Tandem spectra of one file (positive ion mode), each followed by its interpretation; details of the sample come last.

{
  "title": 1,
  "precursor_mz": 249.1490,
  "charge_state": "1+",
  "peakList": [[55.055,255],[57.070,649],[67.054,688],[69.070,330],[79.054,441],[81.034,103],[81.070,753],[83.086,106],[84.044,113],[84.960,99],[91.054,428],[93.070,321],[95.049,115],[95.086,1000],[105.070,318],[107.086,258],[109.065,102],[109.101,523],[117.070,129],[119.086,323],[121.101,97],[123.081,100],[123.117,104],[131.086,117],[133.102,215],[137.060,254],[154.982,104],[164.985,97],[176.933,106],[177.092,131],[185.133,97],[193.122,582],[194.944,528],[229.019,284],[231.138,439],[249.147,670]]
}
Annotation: Composition C15H21O3+; not identified further. Retention 1.3 min.
Peaks:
55.055: C4H7+
57.070: C4H9+
67.054: C5H7+
69.070: C5H9+
79.054: C6H7+
81.034: C5H5O+
81.070: C6H9+
83.086: C6H11+
91.054: C7H7+
93.070: C7H9+
95.049: C6H7O+
95.086: C7H11+
105.070: C8H9+
107.086: C8H11+
109.065: C7H9O+
109.101: C8H13+
117.070: C9H9+
119.086: C9H11+
121.101: C9H13+
123.081: C8H11O+
123.117: C9H15+
131.086: C10H11+
133.102: C10H13+
137.060: C8H9O2+
177.092: C11H13O2+ (loss of C4H8O)
185.133: C14H17+ (loss of CH2O2 + H2O)
193.122: C12H17O2+ (loss of C3H4O)
231.138: C15H19O2+ (loss of H2O)
249.147: C15H21O3+ (precursor)

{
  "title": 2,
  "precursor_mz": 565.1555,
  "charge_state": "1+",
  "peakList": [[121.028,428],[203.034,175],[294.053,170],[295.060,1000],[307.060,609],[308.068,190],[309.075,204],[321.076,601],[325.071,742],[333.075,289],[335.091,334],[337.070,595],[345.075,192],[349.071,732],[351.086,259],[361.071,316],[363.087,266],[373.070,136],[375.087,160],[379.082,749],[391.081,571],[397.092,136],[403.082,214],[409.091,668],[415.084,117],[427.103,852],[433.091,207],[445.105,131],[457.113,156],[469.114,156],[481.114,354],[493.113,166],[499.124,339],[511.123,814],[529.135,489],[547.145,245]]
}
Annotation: Neutral formula C26H28O14 ([M+H]+); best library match Isoschaftoside, SMILES O=c1cc(-c2ccc(O)cc2)oc2c(C3OC(CO)C(O)C(O)C3O)c(O)c(C3OCC(O)C(O)C3O)c(O)c12. Could also be Schaftoside (O=c1cc(-c2ccc(O)cc2)oc2c(C3OCC(O)C(O)C3O)c(O)c(C3OC(CO)C(O)C(O)C3O)c(O)c12). Retention 2.3 min.
Peaks:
121.028: C7H5O2+
203.034: C11H7O4+
294.053: C17H10O5+•
295.060: C17H11O5+
307.060: C18H11O5+
308.068: C18H12O5+•
321.076: C19H13O5+
325.071: C18H13O6+
335.091: C20H15O5+
337.070: C19H13O6+
351.086: C20H15O6+
397.092: C21H17O8+
403.082: C23H15O7+
427.103: C22H19O9+
433.091: C24H17O8+
457.113: C23H21O10+
469.114: C24H21O10+ (loss of C2H8O4)
481.114: C25H21O10+ (loss of CH8O4)
493.113: C26H21O10+ (loss of H8O4)
499.124: C25H23O11+ (loss of CH6O3)
511.123: C26H23O11+ (loss of 3 H2O)
529.135: C26H25O12+ (loss of 2 H2O)
547.145: C26H27O13+ (loss of H2O)

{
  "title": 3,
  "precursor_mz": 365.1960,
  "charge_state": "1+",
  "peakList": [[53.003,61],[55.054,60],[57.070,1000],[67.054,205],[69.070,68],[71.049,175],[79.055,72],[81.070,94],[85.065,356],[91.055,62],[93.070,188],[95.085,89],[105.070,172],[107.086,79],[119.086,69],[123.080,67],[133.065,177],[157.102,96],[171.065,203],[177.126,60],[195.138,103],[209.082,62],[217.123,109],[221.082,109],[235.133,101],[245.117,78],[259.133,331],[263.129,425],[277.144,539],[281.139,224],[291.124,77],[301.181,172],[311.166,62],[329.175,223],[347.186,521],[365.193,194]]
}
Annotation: C20H29O6+; most likely C20H28O6 as [M+H]+. No structure assigned. Retention 2.5 min.
Peaks:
53.003: C3HO+
55.054: C4H7+
57.070: C4H9+
67.054: C5H7+
69.070: C5H9+
71.049: C4H7O+
79.055: C6H7+
81.070: C6H9+
85.065: C5H9O+
91.055: C7H7+
93.070: C7H9+
95.085: C7H11+
105.070: C8H9+
107.086: C8H11+
119.086: C9H11+
123.080: C8H11O+
133.065: C9H9O+
157.102: C12H13+
171.065: C8H11O4+
195.138: C12H19O2+
209.082: C11H13O4+
217.123: C14H17O2+
221.082: C12H13O4+
235.133: C14H19O3+
245.117: C15H17O3+
259.133: C16H19O3+
263.129: C15H19O4+
277.144: C16H21O4+ (loss of C4H8O2)
281.139: C15H21O5+ (loss of C5H8O)
329.175: C20H25O4+ (loss of 2 H2O)
347.186: C20H27O5+ (loss of H2O)
365.193: C20H29O6+ (precursor)
Structure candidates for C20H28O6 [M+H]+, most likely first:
CC(C)=CCC1(O)C(=O)C(C(=O)C(C)C)=C(O)C2=C1OC(C(C)(C)O)C2, p=0.07
CC(C)C(=O)C1=C(O)C2(O)C(=O)CC3C(C)(C)C(C(C)(C)O)CC32C1=O, p=0.05
CC(C)=CCC1(O)C(=O)C(C(=O)C(C)C)=C(O)C2=C1OC(C)(C)C(O)C2, p=0.05
not listed, p=0.83

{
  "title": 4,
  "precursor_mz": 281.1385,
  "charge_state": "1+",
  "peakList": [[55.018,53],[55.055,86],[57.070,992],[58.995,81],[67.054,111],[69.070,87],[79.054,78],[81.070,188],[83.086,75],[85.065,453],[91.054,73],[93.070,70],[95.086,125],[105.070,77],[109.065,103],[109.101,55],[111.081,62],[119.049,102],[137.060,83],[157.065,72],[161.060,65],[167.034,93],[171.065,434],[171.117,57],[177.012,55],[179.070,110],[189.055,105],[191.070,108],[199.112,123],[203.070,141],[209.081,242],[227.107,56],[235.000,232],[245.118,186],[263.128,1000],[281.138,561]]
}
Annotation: Composition C15H21O5+; not identified further. Retention 2.8 min.
Peaks:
55.018: C3H3O+
55.055: C4H7+
57.070: C4H9+
67.054: C5H7+
69.070: C5H9+
79.054: C6H7+
81.070: C6H9+
83.086: C6H11+
85.065: C5H9O+
91.054: C7H7+
93.070: C7H9+
95.086: C7H11+
105.070: C8H9+
109.065: C7H9O+
109.101: C8H13+
111.081: C7H11O+
119.049: C8H7O+
137.060: C8H9O2+
161.060: C10H9O2+
167.034: C8H7O4+
171.065: C8H11O4+
171.117: C13H15+
179.070: C10H11O3+
191.070: C11H11O3+ (loss of C4H10O2)
199.112: C14H15O+ (loss of CH6O4)
203.070: C12H11O3+ (loss of C3H10O2)
209.081: C11H13O4+ (loss of C4H8O)
227.107: C15H15O2+ (loss of 3 H2O)
245.118: C15H17O3+ (loss of 2 H2O)
263.128: C15H19O4+ (loss of H2O)
281.138: C15H21O5+ (precursor)

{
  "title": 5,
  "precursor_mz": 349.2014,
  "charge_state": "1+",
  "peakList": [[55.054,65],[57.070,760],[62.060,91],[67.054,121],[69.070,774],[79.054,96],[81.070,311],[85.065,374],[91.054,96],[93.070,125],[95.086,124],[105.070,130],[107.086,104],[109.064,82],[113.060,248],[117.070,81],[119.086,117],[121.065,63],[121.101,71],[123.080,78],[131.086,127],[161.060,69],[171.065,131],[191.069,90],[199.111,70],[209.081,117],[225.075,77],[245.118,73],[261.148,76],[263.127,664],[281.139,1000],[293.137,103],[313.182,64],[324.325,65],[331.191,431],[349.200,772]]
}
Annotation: Composition C20H29O5+; not identified further. Retention 2.8 min.
Peaks:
55.054: C4H7+
57.070: C4H9+
67.054: C5H7+
69.070: C5H9+
79.054: C6H7+
81.070: C6H9+
85.065: C5H9O+
91.054: C7H7+
93.070: C7H9+
95.086: C7H11+
105.070: C8H9+
107.086: C8H11+
109.064: C7H9O+
113.060: C6H9O2+
117.070: C9H9+
119.086: C9H11+
121.065: C8H9O+
121.101: C9H13+
123.080: C8H11O+
131.086: C10H11+
161.060: C10H9O2+
171.065: C8H11O4+
199.111: C14H15O+
209.081: C11H13O4+
225.075: C11H13O5+
245.118: C15H17O3+
263.127: C15H19O4+ (loss of C5H10O)
281.139: C15H21O5+ (loss of C5H8)
331.191: C20H27O4+ (loss of H2O)
349.200: C20H29O5+ (precursor)

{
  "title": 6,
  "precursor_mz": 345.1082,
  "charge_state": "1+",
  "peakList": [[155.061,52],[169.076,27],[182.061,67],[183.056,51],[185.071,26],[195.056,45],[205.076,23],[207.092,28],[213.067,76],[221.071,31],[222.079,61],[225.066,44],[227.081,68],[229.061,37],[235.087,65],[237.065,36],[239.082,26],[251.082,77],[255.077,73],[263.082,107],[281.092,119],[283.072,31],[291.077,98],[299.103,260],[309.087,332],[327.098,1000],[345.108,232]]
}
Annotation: C17H17N2O6+; most likely C17H16N2O6 as [M+H]+. No structure assigned. Retention 2.5 min.
Peaks:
155.061: C10H7N2+
182.061: C12H8NO+
183.056: C11H7N2O+
195.056: C12H7N2O+
213.067: C12H9N2O2+
225.066: C13H9N2O2+
227.081: C13H11N2O2+
235.087: C15H11N2O+
251.082: C15H11N2O2+ (loss of C2H6O4)
255.077: C14H11N2O3+ (loss of C3H6O3)
263.082: C16H11N2O2+ (loss of CH6O4)
281.092: C16H13N2O3+ (loss of CH2O2 + H2O)
291.077: C17H11N2O3+ (loss of 3 H2O)
299.103: C16H15N2O4+ (loss of CH2O2)
309.087: C17H13N2O4+ (loss of 2 H2O)
327.098: C17H15N2O5+ (loss of H2O)
345.108: C17H17N2O6+ (precursor)
Structure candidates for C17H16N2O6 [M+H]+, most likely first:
O=C(O)c1cc2c([nH]c3ccccc32)c(C(=O)CC(O)C(O)CO)n1 (in silico), p=0.11
O=Cc1cc2c([nH]c3ccccc32)c(C(=O)C(O)C(O)C(O)CO)n1 (in silico), p=0.03
not listed, p=0.86

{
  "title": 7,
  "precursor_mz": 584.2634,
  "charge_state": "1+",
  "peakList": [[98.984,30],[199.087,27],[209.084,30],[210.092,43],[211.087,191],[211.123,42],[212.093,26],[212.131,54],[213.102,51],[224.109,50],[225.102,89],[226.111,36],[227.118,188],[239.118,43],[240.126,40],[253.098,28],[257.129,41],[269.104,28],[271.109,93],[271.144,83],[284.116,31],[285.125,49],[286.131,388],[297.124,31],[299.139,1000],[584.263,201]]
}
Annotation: No annotation. Retention 3.4 min.

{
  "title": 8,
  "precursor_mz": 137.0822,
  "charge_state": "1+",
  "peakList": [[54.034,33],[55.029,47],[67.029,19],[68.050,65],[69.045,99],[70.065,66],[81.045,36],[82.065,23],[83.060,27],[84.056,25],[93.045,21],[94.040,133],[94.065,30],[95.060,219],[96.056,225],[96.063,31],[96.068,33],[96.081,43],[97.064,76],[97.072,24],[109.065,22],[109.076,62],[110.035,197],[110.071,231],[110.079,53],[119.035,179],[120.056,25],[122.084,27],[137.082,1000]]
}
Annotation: Composition C6H9N4+; not identified further. Retention 5.0 min.
Peaks:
54.034: C3H4N+ (loss of C3H5N3)
55.029: C2H3N2+ (loss of C4H6N2)
67.029: C3H3N2+ (loss of C3H6N2)
68.050: C4H6N+ (loss of C2H3N3)
69.045: C3H5N2+ (loss of C3H4N2)
70.065: C4H8N+ (loss of C2HN3)
81.045: C4H5N2+ (loss of C2H4N2)
82.065: C5H8N+ (loss of CHN3)
83.060: C4H7N2+ (loss of C2H2N2)
84.056: C3H6N3+ (loss of C3H3N)
93.045: C5H5N2+ (loss of CH4N2)
94.040: C4H4N3+ (loss of C2H5N)
95.060: C5H7N2+ (loss of CH2N2)
96.056: C4H6N3+ (loss of C2H3N)
110.071: C5H8N3+ (loss of HCN)
120.056: C6H6N3+ (loss of NH3)
137.082: C6H9N4+ (precursor)

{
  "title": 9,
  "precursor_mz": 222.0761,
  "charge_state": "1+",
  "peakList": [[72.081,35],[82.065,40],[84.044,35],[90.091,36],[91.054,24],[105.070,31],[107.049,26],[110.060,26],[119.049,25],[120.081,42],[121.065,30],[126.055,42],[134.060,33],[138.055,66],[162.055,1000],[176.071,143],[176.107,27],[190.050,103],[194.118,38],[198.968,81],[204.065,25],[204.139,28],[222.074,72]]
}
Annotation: C11H12NO4+; most likely C11H11NO4 as [M+H]+. No structure assigned. Retention 1.1 min.
Peaks:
82.065: C5H8N+
120.081: C8H10N+
126.055: C6H8NO2+ (loss of C5H4O2)
138.055: C7H8NO2+ (loss of C4H4O2)
162.055: C9H8NO2+ (loss of C2H4O2)
176.071: C10H10NO2+ (loss of CH2O2)
190.050: C10H8NO3+ (loss of CH4O)
Structure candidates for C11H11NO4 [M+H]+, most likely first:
Methyl 5-hydroxyoxindole-3-acetate, COC(=O)CC1C(=O)Nc2ccc(O)cc21, p=0.14
3,5-dihydroxy-3-(2-oxopropyl)-1H-indol-2-one, CC(=O)CC1(O)C(=O)Nc2ccc(O)cc21, p=0.07
not listed, p=0.79

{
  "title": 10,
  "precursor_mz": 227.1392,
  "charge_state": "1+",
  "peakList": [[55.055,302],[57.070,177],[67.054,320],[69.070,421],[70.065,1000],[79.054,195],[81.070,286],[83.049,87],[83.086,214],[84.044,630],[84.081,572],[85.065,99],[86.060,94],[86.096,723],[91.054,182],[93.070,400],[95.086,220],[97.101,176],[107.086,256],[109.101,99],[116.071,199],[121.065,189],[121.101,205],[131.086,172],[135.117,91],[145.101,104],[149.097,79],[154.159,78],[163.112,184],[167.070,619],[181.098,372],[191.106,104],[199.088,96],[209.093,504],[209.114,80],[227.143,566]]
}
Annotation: Unassigned. Retention 3.2 min.

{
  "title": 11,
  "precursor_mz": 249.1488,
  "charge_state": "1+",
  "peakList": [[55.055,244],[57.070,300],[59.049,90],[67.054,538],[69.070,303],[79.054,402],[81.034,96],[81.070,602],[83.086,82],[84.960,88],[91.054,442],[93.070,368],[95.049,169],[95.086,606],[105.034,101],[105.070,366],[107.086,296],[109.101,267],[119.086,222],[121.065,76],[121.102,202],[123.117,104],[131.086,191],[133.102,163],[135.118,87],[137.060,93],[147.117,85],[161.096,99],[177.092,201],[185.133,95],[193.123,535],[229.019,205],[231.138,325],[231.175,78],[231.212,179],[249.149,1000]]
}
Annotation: Formula only (level 4): ion C15H21O3+; adduct uncertain. Retention 0.5 min.
Peaks:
55.055: C4H7+
57.070: C4H9+
59.049: C3H7O+
67.054: C5H7+
69.070: C5H9+
79.054: C6H7+
81.034: C5H5O+
81.070: C6H9+
83.086: C6H11+
91.054: C7H7+
93.070: C7H9+
95.049: C6H7O+
95.086: C7H11+
105.034: C7H5O+
105.070: C8H9+
107.086: C8H11+
109.101: C8H13+
119.086: C9H11+
121.065: C8H9O+
121.102: C9H13+
123.117: C9H15+
131.086: C10H11+
133.102: C10H13+
135.118: C10H15+
137.060: C8H9O2+
147.117: C11H15+
161.096: C11H13O+ (loss of C4H8O2)
177.092: C11H13O2+ (loss of C4H8O)
185.133: C14H17+ (loss of CH2O2 + H2O)
193.123: C12H17O2+ (loss of C3H4O)
231.138: C15H19O2+ (loss of H2O)
249.149: C15H21O3+ (precursor)

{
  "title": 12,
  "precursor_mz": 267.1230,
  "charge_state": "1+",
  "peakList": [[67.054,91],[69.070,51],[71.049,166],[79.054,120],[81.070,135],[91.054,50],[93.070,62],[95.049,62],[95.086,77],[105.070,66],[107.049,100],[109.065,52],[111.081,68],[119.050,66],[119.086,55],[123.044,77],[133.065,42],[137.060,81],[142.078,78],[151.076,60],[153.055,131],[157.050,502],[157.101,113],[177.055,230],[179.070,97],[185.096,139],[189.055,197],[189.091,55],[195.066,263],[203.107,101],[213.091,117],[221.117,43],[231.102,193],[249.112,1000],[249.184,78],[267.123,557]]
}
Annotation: Composition C14H19O5+; not identified further. Retention 2.6 min.
Peaks:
67.054: C5H7+
69.070: C5H9+
71.049: C4H7O+
79.054: C6H7+
81.070: C6H9+
91.054: C7H7+
93.070: C7H9+
95.049: C6H7O+
95.086: C7H11+
105.070: C8H9+
107.049: C7H7O+
109.065: C7H9O+
111.081: C7H11O+
119.050: C8H7O+
119.086: C9H11+
123.044: C7H7O2+
133.065: C9H9O+
137.060: C8H9O2+
151.076: C9H11O2+
153.055: C8H9O3+
157.050: C7H9O4+
157.101: C12H13+
177.055: C10H9O3+ (loss of C4H10O2)
179.070: C10H11O3+ (loss of C4H8O2)
185.096: C13H13O+ (loss of CH6O4)
189.055: C11H9O3+ (loss of C3H10O2)
189.091: C12H13O2+ (loss of C2H6O3)
195.066: C10H11O4+ (loss of C4H8O)
203.107: C13H15O2+ (loss of CH2O2 + H2O)
213.091: C14H13O2+ (loss of 3 H2O)
221.117: C13H17O3+ (loss of CH2O2)
231.102: C14H15O3+ (loss of 2 H2O)
249.112: C14H17O4+ (loss of H2O)
267.123: C14H19O5+ (precursor)

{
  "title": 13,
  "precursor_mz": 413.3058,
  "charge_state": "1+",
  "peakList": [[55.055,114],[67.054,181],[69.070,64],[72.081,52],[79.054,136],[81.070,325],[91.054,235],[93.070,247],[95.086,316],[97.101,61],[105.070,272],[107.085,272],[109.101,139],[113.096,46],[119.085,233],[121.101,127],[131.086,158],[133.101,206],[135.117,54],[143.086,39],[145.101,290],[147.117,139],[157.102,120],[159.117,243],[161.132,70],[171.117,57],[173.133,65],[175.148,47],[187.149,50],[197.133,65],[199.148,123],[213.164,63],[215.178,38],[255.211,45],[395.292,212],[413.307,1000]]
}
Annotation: Precursor ion composition C27H41O3+; no structure assigned. Retention 2.9 min.
Peaks:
55.055: C4H7+
67.054: C5H7+
69.070: C5H9+
79.054: C6H7+
81.070: C6H9+
91.054: C7H7+
93.070: C7H9+
95.086: C7H11+
97.101: C7H13+
105.070: C8H9+
107.085: C8H11+
109.101: C8H13+
113.096: C7H13O+
119.085: C9H11+
121.101: C9H13+
131.086: C10H11+
133.101: C10H13+
135.117: C10H15+
143.086: C11H11+
145.101: C11H13+
147.117: C11H15+
157.102: C12H13+
159.117: C12H15+
161.132: C12H17+
171.117: C13H15+
173.133: C13H17+
175.148: C13H19+
187.149: C14H19+
197.133: C15H17+
199.148: C15H19+
213.164: C16H21+
255.211: C19H27+
413.307: C27H41O3+ (precursor)

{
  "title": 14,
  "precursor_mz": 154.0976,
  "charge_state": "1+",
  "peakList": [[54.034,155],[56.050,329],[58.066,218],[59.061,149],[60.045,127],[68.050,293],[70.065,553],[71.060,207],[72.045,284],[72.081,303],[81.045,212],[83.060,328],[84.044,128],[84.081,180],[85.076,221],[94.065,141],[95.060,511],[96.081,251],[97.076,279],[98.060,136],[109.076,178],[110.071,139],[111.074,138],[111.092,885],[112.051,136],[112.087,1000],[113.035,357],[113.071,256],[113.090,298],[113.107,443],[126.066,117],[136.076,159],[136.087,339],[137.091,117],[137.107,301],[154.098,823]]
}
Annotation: Composition C7H12N3O+; not identified further. Retention 5.2 min.
Peaks:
54.034: C3H4N+
56.050: C3H6N+ (loss of C4H6N2O)
58.066: C3H8N+ (loss of C4H4N2O)
59.061: C2H7N2+ (loss of C5H5NO)
60.045: C2H6NO+ (loss of C5H6N2)
68.050: C4H6N+ (loss of C3H6N2O)
70.065: C4H8N+ (loss of C3H4N2O)
71.060: C3H7N2+ (loss of C4H5NO)
72.045: C3H6NO+ (loss of C4H6N2)
72.081: C4H10N+ (loss of C3H2N2O)
81.045: C4H5N2+ (loss of C3H7NO)
83.060: C4H7N2+ (loss of C3H5NO)
84.044: C4H6NO+ (loss of C3H6N2)
84.081: C5H10N+ (loss of C2H2N2O)
85.076: C4H9N2+ (loss of C3H3NO)
94.065: C6H8N+ (loss of CH4N2O)
95.060: C5H7N2+ (loss of C2H5NO)
96.081: C6H10N+ (loss of CH2N2O)
97.076: C5H9N2+ (loss of C2H3NO)
98.060: C5H8NO+ (loss of C2H4N2)
109.076: C6H9N2+ (loss of CH3NO)
110.071: C5H8N3+ (loss of C2H4O)
111.092: C6H11N2+ (loss of HNCO)
112.051: C4H6N3O+ (loss of C3H6)
112.087: C5H10N3+ (loss of C2H2O)
113.071: C5H9N2O+ (loss of C2H3N)
126.066: C5H8N3O+ (loss of C2H4)
136.087: C7H10N3+ (loss of H2O)
154.098: C7H12N3O+ (precursor)

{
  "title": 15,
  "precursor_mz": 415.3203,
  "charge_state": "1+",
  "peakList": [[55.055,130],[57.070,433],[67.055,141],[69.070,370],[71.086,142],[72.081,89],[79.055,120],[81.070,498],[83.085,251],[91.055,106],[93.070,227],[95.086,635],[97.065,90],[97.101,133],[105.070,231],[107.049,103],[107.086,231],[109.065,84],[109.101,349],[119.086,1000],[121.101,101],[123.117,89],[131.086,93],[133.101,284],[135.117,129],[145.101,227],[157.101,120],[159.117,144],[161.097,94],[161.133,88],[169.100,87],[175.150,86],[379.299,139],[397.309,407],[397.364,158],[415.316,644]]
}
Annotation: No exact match. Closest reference: Ergosterol peroxide, CC(C)C(C)C=CC(C)C1CCC2C1(C)CCC1C23C=CC2(CC(O)CCC12C)OO3 ([M+H]+ 429.3363), shifted by -14.0157 (-CH2). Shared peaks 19, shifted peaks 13. Ion C27H43O3+, neutral C27H42O3. The link is tentative. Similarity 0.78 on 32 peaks. Retention 0.2 min.
Peaks:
55.055: C4H7+
57.070: C4H9+
67.055: C5H7+
69.070: C5H9+
79.055: C6H7+
81.070: C6H9+
83.085: C6H11+
91.055: C7H7+
93.070: C7H9+
95.086: C7H11+
97.101: C7H13+
105.070: C8H9+
107.049: C7H7O+
107.086: C8H11+
109.101: C8H13+
119.086: C9H11+
121.101: C9H13+
123.117: C9H15+
131.086: C10H11+
133.101: C10H13+
135.117: C10H15+
145.101: C11H13+
157.101: C12H13+
159.117: C12H15+
161.097: C11H13O+
161.133: C12H17+
379.299: C27H39O+ (loss of 2 H2O)

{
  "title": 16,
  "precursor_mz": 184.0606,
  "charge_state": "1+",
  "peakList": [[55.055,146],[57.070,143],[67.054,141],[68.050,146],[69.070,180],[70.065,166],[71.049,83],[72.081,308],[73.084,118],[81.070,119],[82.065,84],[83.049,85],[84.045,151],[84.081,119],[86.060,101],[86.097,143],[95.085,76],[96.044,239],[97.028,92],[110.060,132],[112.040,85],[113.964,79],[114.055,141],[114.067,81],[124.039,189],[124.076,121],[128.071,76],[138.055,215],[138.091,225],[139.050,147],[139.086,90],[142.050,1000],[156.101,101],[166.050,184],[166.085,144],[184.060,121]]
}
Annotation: Composition C8H10NO4+; not identified further. Retention 0.1 min.
Peaks:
55.055: C4H7+
67.054: C5H7+
68.050: C4H6N+
69.070: C5H9+
70.065: C4H8N+
71.049: C4H7O+
81.070: C6H9+
82.065: C5H8N+
83.049: C5H7O+
84.045: C4H6NO+
84.081: C5H10N+ (loss of C3O4)
86.060: C4H8NO+ (loss of C4H2O3)
96.044: C5H6NO+ (loss of C3H4O3)
97.028: C5H5O2+ (loss of C3H5NO2)
110.060: C6H8NO+ (loss of C2H2O3)
112.040: C5H6NO2+ (loss of C3H4O2)
114.055: C5H8NO2+ (loss of C3H2O2)
124.039: C6H6NO2+ (loss of C2H4O2)
128.071: C6H10NO2+ (loss of C2O2)
138.055: C7H8NO2+ (loss of CH2O2)
142.050: C6H8NO3+ (loss of C2H2O)
166.050: C8H8NO3+ (loss of H2O)
184.060: C8H10NO4+ (precursor)
Structure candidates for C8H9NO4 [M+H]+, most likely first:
2-(N-vinylacetamide)-4-hydroxymethyl-3-ene-butyrolactone, CC(=O)NC=C1C=C(CO)OC1=O, p=0.07
CC=C1OC2CC(=O)N2C1C(=O)O, p=0.04
CC(=O)NC1=CC(O)C2OC2C1=O, p=0.04
not listed, p=0.85

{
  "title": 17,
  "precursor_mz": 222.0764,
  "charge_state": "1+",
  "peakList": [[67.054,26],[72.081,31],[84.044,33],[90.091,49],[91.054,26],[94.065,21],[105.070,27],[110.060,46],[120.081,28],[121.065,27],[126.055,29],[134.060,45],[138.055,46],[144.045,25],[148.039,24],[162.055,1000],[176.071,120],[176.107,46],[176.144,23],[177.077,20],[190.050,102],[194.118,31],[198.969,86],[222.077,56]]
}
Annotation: C11H12NO4+; most likely C11H11NO4 as [M+H]+. No structure assigned. Retention 0.7 min.
Peaks:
110.060: C6H8NO+
134.060: C8H8NO+ (loss of C3H4O3)
138.055: C7H8NO2+ (loss of C4H4O2)
162.055: C9H8NO2+ (loss of C2H4O2)
176.071: C10H10NO2+ (loss of CH2O2)
190.050: C10H8NO3+ (loss of CH4O)
222.077: C11H12NO4+ (precursor)
Structure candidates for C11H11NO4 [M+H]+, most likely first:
Methyl 5-hydroxyoxindole-3-acetate, COC(=O)CC1C(=O)Nc2ccc(O)cc21, p=0.14
3,5-dihydroxy-3-(2-oxopropyl)-1H-indol-2-one, CC(=O)CC1(O)C(=O)Nc2ccc(O)cc21, p=0.07
not listed, p=0.79

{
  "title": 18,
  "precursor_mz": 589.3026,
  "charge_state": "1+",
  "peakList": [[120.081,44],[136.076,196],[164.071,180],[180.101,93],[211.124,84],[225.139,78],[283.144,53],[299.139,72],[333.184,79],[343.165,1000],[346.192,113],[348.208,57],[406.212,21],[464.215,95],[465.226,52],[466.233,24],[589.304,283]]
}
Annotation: C33H41N4O6+; most likely C33H40N4O6 as [M+H]+. No structure assigned. Class: Tetrapyrroles and derivatives. Retention 2.8 min.
Peaks:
120.081: C8H10N+
136.076: C8H10NO+
164.071: C9H10NO2+
180.101: C10H14NO2+
211.124: C14H15N2+
225.139: C15H17N2+
283.144: C17H19N2O2+
299.139: C17H19N2O3+
343.165: C19H23N2O4+
346.192: C22H24N3O+
348.208: C22H26N3O+
589.304: C33H41N4O6+ (precursor)
Structure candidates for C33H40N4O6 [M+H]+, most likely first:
C=CC1=C(C)C(CC2=NC(=Cc3[nH]c(CC4NC(=O)C(C)=C4CC)c(C)c3CCC(=O)O)C(CCC(=O)O)=C2C)NC1=O, p=0.59
not listed, p=0.41

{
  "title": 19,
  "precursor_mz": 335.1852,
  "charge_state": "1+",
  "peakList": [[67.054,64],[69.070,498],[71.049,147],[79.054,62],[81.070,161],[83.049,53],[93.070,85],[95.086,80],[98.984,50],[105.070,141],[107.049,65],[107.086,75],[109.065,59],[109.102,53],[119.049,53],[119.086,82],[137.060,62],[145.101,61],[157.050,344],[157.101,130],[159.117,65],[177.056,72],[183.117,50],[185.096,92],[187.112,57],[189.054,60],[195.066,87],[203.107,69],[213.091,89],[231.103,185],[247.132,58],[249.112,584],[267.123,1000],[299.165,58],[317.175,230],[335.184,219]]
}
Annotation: Composition C19H27O5+; not identified further. Retention 2.7 min.
Peaks:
67.054: C5H7+
69.070: C5H9+
71.049: C4H7O+
79.054: C6H7+
81.070: C6H9+
83.049: C5H7O+
93.070: C7H9+
95.086: C7H11+
105.070: C8H9+
107.049: C7H7O+
107.086: C8H11+
109.065: C7H9O+
109.102: C8H13+
119.049: C8H7O+
119.086: C9H11+
137.060: C8H9O2+
145.101: C11H13+
157.050: C7H9O4+
157.101: C12H13+
159.117: C12H15+
177.056: C10H9O3+
183.117: C14H15+
185.096: C13H13O+
187.112: C13H15O+
189.054: C11H9O3+
195.066: C10H11O4+
203.107: C13H15O2+
231.103: C14H15O3+
249.112: C14H17O4+ (loss of C5H10O)
267.123: C14H19O5+ (loss of C5H8)
299.165: C19H23O3+ (loss of 2 H2O)
317.175: C19H25O4+ (loss of H2O)
335.184: C19H27O5+ (precursor)

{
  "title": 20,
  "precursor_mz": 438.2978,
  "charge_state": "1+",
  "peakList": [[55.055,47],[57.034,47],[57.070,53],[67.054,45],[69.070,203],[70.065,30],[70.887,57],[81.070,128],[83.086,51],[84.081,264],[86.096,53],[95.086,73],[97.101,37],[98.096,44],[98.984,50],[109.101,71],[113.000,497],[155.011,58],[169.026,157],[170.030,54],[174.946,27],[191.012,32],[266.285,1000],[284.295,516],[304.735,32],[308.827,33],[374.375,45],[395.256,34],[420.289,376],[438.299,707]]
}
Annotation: Composition C21H45NO6P+; not identified further. Retention 3.0 min.
Peaks:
55.055: C4H7+
57.034: C3H5O+
57.070: C4H9+
67.054: C5H7+
69.070: C5H9+
81.070: C6H9+
83.086: C6H11+
84.081: C5H10N+
86.096: C5H12N+
95.086: C7H11+
98.096: C6H12N+
98.984: H4O4P+
109.101: C8H13+
113.000: CH6O4P+
155.011: C3H8O5P+
169.026: C4H10O5P+
266.285: C18H36N+
284.295: C18H38NO+
420.289: C21H43NO5P+ (loss of H2O)
438.299: C21H45NO6P+ (precursor)

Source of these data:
Instrument: Q Exactive
Method: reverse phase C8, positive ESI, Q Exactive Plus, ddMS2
Run type: blank
Data set: Mice GIMap Large-Intestine Positive
Repository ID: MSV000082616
